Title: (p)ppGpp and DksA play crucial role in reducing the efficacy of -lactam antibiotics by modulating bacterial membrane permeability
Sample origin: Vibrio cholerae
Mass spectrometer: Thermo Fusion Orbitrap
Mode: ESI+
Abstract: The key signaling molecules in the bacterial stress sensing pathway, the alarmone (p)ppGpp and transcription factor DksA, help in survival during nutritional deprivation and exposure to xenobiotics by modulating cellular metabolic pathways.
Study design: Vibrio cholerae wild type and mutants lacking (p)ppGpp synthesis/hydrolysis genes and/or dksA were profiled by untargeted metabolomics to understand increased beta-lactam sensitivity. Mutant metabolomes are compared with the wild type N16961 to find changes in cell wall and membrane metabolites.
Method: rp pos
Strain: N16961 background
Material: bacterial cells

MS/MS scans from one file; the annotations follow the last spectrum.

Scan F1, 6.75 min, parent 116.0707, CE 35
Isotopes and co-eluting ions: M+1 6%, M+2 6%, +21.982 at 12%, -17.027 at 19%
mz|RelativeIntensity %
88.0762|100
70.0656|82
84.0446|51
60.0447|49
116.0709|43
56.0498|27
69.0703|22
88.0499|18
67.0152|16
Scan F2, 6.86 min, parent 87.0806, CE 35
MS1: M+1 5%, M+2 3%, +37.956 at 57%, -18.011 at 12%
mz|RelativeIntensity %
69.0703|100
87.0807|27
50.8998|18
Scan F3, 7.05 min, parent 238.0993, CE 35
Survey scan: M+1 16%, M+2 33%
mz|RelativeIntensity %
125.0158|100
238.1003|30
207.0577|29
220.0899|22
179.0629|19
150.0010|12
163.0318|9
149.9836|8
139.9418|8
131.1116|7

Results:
F1 (116.0707): The ion is C5H10NO2+. Estimated probability 0.99.
Annotated peaks: 116.0709 C5H10NO2+ (precursor); 88.0762 C4H10NO+ (loss of CO); 84.0446 C4H6NO+ (loss of CH4O); 70.0656 C4H8N+ (loss of CH2O2); 60.0447 C2H6NO+ (loss of C3H4O); 56.0498 C3H6N+ (loss of C2H4O2)
F2 (87.0806): The ion is C5H11O+. Estimated probability 1.00.
Structure candidates for C5H10O [M+H]+, most likely first: Cyclopentanol, OC1CCCC1, p=0.06; 2-methyl-3-buten-2-ol, C=CC(C)(C)O, p=0.04; none of these, p=0.90
Annotated peaks: 87.0807 C5H11O+ (precursor); 69.0703 C5H9+ (loss of H2O)
F3 (238.0993): [M+H]+ of C13H16ClNO: Ketamine, CNC1(c2ccccc2Cl)CCCCC1=O. Likely class: Benzene and substituted derivatives.
Structure candidates for C13H16ClNO [M+H]+, most likely first: Ketamine, CNC1(c2ccccc2Cl)CCCCC1=O, p=0.92; none of these, p=0.08
Annotated peaks: 238.1003 C13H17ClNO+ (precursor); 220.0899 C13H15ClN+ (loss of H2O); 207.0577 C12H12ClO+ (loss of CH5N); 179.0629 C11H12Cl+ (loss of C2H5NO); 163.0318 C10H8Cl+ (loss of C3H9NO); 125.0158 C7H6Cl+ chlorobenzyl
